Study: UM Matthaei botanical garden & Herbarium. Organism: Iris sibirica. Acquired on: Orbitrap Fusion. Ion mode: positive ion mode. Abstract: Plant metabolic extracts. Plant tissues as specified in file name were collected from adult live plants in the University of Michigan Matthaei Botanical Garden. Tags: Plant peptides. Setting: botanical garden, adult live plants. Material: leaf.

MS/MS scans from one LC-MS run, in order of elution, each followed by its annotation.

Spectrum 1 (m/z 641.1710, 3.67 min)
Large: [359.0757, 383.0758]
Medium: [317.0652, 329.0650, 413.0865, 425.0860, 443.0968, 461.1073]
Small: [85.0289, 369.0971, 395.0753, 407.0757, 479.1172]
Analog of Anomaloflavone (COc1ccc(-c2cc(=O)c3c(O)c(C4OC(CO)C(O)C(OC5OC(CO)C(O)C(O)C5O)C4O)c(O)cc3o2)cc1); mass difference +31.9898, +O2. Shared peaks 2, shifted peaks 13. So [M+H]+ of C28H32O17. Probably two more oxygens; the site is not known. The scaffold is a hypothesis.
Peak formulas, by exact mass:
- 479.1172 = C22H23O12+
- 461.1073 = C22H21O11+
- 443.0968 = C22H19O10+
- 413.0865 = C21H17O9+
- 383.0758 = C20H15O8+
- 369.0971 = C20H17O7+
- 359.0757 = C18H15O8+
- 329.0650 = C17H13O7+
- 317.0652 = C16H13O7+

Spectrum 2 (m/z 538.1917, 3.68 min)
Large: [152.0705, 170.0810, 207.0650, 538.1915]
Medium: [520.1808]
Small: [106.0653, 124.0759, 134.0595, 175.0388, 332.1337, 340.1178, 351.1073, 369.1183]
The ion is C25H32NO12+.
Peak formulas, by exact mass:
- 538.1915 = precursor
- 520.1808 = C25H30NO11+
- 351.1073 = C17H19O8+
- 332.1337 = C14H22NO8+
- 207.0650 = C11H11O4+
- 175.0388 = C10H7O3+
- 170.0810 = C8H12NO3+
- 152.0705 = C8H10NO2+

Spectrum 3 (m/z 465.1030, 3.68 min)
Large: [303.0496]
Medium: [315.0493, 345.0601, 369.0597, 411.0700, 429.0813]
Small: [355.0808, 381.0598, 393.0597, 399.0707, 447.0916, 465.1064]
The ion is C21H21O12+. Class: Flavonoids.
Peak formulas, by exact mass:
- 465.1064 = precursor
- 447.0916 = C21H19O11+
- 429.0813 = C21H17O10+
- 411.0700 = C21H15O9+
- 399.0707 = C20H15O9+
- 369.0597 = C19H13O8+
- 345.0601 = C17H13O8+
- 315.0493 = C16H11O7+
- 303.0496 = C15H11O7+

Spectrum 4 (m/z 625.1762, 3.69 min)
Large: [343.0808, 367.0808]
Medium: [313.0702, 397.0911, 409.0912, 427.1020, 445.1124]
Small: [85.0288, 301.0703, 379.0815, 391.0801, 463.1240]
The ion is C28H33O16+. Class: Flavonoids.
Peak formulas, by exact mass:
- 445.1124 = C22H21O10+
- 427.1020 = C22H19O9+
- 397.0911 = C21H17O8+
- 367.0808 = C20H15O7+
- 343.0808 = C18H15O7+
- 313.0702 = C17H13O6+

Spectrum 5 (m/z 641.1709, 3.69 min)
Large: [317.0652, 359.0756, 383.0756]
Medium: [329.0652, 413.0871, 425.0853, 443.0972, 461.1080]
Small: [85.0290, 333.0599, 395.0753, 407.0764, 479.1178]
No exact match. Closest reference: Anomaloflavone, COc1ccc(-c2cc(=O)c3c(O)c(C4OC(CO)C(O)C(OC5OC(CO)C(O)C(O)C5O)C4O)c(O)cc3o2)cc1 ([M+H]+ 609.1814), shifted by +31.9898 (+O2). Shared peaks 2, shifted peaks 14. That gives C28H32O17 ([M+H]+). Reads as two more oxygens. Treat the relationship as a lead only.
Peak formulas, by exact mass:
- 479.1178 = C22H23O12+
- 461.1080 = C22H21O11+
- 443.0972 = C22H19O10+
- 413.0871 = C21H17O9+
- 383.0756 = C20H15O8+
- 359.0756 = C18H15O8+
- 329.0652 = C17H13O7+
- 317.0652 = C16H13O7+

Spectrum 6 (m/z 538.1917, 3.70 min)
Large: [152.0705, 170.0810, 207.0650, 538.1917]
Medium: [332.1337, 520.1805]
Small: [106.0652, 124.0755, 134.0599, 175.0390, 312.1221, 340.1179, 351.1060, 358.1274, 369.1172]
The ion is C25H32NO12+.
Peak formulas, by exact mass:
- 538.1917 = precursor
- 520.1805 = C25H30NO11+
- 332.1337 = C14H22NO8+
- 207.0650 = C11H11O4+
- 175.0390 = C10H7O3+
- 170.0810 = C8H12NO3+
- 152.0705 = C8H10NO2+

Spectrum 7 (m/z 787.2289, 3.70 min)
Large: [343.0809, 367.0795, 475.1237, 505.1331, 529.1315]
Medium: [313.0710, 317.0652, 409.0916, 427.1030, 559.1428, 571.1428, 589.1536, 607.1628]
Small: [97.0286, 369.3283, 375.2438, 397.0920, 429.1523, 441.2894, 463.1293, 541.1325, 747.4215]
Ion C34H43O21+, likely [M+H]+ of C34H42O21; structure open. Class: Flavonoids.
Peak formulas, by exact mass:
- 589.1536 = C28H29O14+
- 505.1331 = C24H25O12+
- 475.1237 = C23H23O11+
- 463.1293 = C15H27O16+
- 427.1030 = C22H19O9+
- 409.0916 = C22H17O8+
- 397.0920 = C21H17O8+
- 343.0809 = C18H15O7+
- 317.0652 = C16H13O7+
- 313.0710 = C17H13O6+
- 97.0286 = C5H5O2+

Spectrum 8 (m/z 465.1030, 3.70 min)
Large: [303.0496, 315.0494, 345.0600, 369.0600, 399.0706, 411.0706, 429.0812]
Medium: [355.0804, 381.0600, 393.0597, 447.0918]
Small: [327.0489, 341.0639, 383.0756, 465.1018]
The ion is C21H21O12+.
Peak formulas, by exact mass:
- 465.1018 = precursor
- 447.0918 = C21H19O11+
- 429.0812 = C21H17O10+
- 411.0706 = C21H15O9+
- 399.0706 = C20H15O9+
- 393.0597 = C21H13O8+
- 383.0756 = C20H15O8+
- 381.0600 = C20H13O8+
- 369.0600 = C19H13O8+
- 355.0804 = C19H15O7+
- 345.0600 = C17H13O8+
- 315.0494 = C16H11O7+
- 303.0496 = C15H11O7+

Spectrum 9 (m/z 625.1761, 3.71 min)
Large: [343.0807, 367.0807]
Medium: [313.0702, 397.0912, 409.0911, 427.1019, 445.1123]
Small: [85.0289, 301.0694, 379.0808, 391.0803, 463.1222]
The ion is C28H33O16+. Class: Flavonoids.
Peak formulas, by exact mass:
- 445.1123 = C22H21O10+
- 427.1019 = C22H19O9+
- 397.0912 = C21H17O8+
- 367.0807 = C20H15O7+
- 343.0807 = C18H15O7+
- 313.0702 = C17H13O6+

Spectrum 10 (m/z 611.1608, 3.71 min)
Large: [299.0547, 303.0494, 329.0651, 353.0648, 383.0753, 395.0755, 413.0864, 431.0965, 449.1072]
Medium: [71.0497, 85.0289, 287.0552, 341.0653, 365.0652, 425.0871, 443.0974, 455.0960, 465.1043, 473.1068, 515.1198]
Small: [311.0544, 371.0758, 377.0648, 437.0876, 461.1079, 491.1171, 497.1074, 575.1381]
The ion is C27H31O16+.
Peak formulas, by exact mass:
- 575.1381 = C27H27O14+
- 515.1198 = C25H23O12+
- 497.1074 = C25H21O11+
- 491.1171 = C23H23O12+
- 473.1068 = C23H21O11+
- 461.1079 = C22H21O11+
- 449.1072 = C21H21O11+
- 443.0974 = C22H19O10+
- 431.0965 = C21H19O10+
- 413.0864 = C21H17O9+
- 383.0753 = C20H15O8+
- 371.0758 = C19H15O8+
- 353.0648 = C19H13O7+
- 341.0653 = C18H13O7+
- 329.0651 = C17H13O7+
- 311.0544 = C17H11O6+
- 303.0494 = C15H11O7+
- 299.0547 = C16H11O6+
- 287.0552 = C15H11O6+
- 85.0289 = C4H5O2+
- 71.0497 = C4H7O+

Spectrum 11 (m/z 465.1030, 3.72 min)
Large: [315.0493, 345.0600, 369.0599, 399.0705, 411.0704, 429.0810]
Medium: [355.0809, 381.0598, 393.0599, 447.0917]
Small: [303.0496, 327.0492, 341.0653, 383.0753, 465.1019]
The ion is C21H21O12+.
Peak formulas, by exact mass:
- 465.1019 = precursor
- 447.0917 = C21H19O11+
- 429.0810 = C21H17O10+
- 411.0704 = C21H15O9+
- 399.0705 = C20H15O9+
- 393.0599 = C21H13O8+
- 383.0753 = C20H15O8+
- 381.0598 = C20H13O8+
- 369.0599 = C19H13O8+
- 355.0809 = C19H15O7+
- 345.0600 = C17H13O8+
- 341.0653 = C18H13O7+
- 327.0492 = C17H11O7+
- 315.0493 = C16H11O7+
- 303.0496 = C15H11O7+

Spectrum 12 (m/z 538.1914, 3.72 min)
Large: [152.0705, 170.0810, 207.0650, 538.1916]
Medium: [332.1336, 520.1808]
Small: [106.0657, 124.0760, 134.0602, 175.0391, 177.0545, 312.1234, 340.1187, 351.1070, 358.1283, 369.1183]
The ion is C25H32NO12+.
Peak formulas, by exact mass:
- 538.1916 = precursor
- 520.1808 = C25H30NO11+
- 351.1070 = C17H19O8+
- 332.1336 = C14H22NO8+
- 207.0650 = C11H11O4+
- 175.0391 = C10H7O3+
- 170.0810 = C8H12NO3+
- 152.0705 = C8H10NO2+

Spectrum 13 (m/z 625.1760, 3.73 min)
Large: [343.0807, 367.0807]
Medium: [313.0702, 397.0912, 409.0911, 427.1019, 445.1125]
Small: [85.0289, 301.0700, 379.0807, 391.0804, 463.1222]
The ion is C28H33O16+. Class: Flavonoids.
Peak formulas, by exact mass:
- 445.1125 = C22H21O10+
- 427.1019 = C22H19O9+
- 397.0912 = C21H17O8+
- 367.0807 = C20H15O7+
- 343.0807 = C18H15O7+
- 313.0702 = C17H13O6+

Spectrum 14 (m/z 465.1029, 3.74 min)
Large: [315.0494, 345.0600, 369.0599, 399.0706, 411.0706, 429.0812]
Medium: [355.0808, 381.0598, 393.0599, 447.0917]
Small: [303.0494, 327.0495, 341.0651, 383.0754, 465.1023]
The ion is C21H21O12+.
Peak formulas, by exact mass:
- 465.1023 = precursor
- 447.0917 = C21H19O11+
- 429.0812 = C21H17O10+
- 411.0706 = C21H15O9+
- 399.0706 = C20H15O9+
- 393.0599 = C21H13O8+
- 383.0754 = C20H15O8+
- 381.0598 = C20H13O8+
- 369.0599 = C19H13O8+
- 355.0808 = C19H15O7+
- 345.0600 = C17H13O8+
- 341.0651 = C18H13O7+
- 327.0495 = C17H11O7+
- 315.0494 = C16H11O7+
- 303.0494 = C15H11O7+

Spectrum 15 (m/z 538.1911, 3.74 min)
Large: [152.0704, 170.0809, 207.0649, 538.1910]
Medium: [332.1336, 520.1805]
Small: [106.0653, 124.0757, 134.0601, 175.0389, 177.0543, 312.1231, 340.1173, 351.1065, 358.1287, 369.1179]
Ion C25H32NO12+, likely [M+H]+ of C25H31NO12; structure open.
Peak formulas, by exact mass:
- 538.1910 = precursor
- 520.1805 = C25H30NO11+
- 369.1179 = C17H21O9+
- 351.1065 = C17H19O8+
- 332.1336 = C14H22NO8+
- 207.0649 = C11H11O4+
- 177.0543 = C10H9O3+
- 175.0389 = C10H7O3+
- 170.0809 = C8H12NO3+
- 152.0704 = C8H10NO2+
Possible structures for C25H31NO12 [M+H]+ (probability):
- 19% COc1cc(C=CC(=O)OCC2OC(OCc3cnc(C)c(O)c3CO)C(O)C(O)C2O)cc(OC)c1O (in silico)
- 81% none of these

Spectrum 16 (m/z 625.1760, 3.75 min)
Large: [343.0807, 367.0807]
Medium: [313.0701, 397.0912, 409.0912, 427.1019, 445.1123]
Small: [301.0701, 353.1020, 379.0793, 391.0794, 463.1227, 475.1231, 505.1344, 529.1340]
The ion is C28H33O16+. Class: Flavonoids.
Peak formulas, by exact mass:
- 445.1123 = C22H21O10+
- 427.1019 = C22H19O9+
- 397.0912 = C21H17O8+
- 367.0807 = C20H15O7+
- 343.0807 = C18H15O7+
- 313.0701 = C17H13O6+

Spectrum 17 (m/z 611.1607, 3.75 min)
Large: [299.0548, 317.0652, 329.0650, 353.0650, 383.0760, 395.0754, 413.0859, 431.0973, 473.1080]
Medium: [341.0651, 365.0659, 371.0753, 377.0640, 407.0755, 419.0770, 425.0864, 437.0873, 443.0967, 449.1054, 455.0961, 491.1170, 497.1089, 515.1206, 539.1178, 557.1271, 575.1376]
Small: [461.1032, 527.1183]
The ion is C27H31O16+.
Peak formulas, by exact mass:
- 539.1178 = C27H23O12+
- 527.1183 = C26H23O12+
- 497.1089 = C25H21O11+
- 491.1170 = C23H23O12+
- 473.1080 = C23H21O11+
- 443.0967 = C22H19O10+
- 431.0973 = C21H19O10+
- 413.0859 = C21H17O9+
- 383.0760 = C20H15O8+
- 371.0753 = C19H15O8+
- 353.0650 = C19H13O7+
- 341.0651 = C18H13O7+
- 329.0650 = C17H13O7+
- 317.0652 = C16H13O7+
- 299.0548 = C16H11O6+

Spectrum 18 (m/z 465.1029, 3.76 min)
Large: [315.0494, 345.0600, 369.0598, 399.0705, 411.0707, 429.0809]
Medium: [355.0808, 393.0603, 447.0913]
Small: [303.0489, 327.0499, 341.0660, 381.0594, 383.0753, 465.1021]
The ion is C21H21O12+.
Peak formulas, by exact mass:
- 465.1021 = precursor
- 447.0913 = C21H19O11+
- 429.0809 = C21H17O10+
- 411.0707 = C21H15O9+
- 399.0705 = C20H15O9+
- 393.0603 = C21H13O8+
- 383.0753 = C20H15O8+
- 381.0594 = C20H13O8+
- 369.0598 = C19H13O8+
- 355.0808 = C19H15O7+
- 345.0600 = C17H13O8+
- 341.0660 = C18H13O7+
- 327.0499 = C17H11O7+
- 315.0494 = C16H11O7+

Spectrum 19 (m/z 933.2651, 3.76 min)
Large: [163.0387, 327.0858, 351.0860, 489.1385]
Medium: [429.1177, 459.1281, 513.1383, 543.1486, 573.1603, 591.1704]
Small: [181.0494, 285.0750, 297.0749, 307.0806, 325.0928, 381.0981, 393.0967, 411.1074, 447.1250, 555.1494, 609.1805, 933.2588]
The ion is C43H49O23+.
Peak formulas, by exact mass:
- 933.2588 = precursor
- 591.1704 = C28H31O14+
- 573.1603 = C28H29O13+
- 555.1494 = C28H27O12+
- 543.1486 = C27H27O12+
- 513.1383 = C26H25O11+
- 489.1385 = C24H25O11+
- 459.1281 = C23H23O10+
- 429.1177 = C22H21O9+
- 411.1074 = C22H19O8+
- 393.0967 = C22H17O7+
- 351.0860 = C20H15O6+
- 327.0858 = C18H15O6+
- 307.0806 = C15H15O7+
- 297.0749 = C17H13O5+
- 163.0387 = C9H7O3+

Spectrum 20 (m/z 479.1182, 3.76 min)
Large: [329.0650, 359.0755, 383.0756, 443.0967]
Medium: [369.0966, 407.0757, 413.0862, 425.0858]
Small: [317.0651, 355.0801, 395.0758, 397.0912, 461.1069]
The ion is C22H23O12+.
Peak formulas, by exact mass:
- 461.1069 = C22H21O11+
- 443.0967 = C22H19O10+
- 425.0858 = C22H17O9+
- 413.0862 = C21H17O9+
- 407.0757 = C22H15O8+
- 397.0912 = C21H17O8+
- 395.0758 = C21H15O8+
- 383.0756 = C20H15O8+
- 369.0966 = C20H17O7+
- 359.0755 = C18H15O8+
- 329.0650 = C17H13O7+
- 317.0651 = C16H13O7+
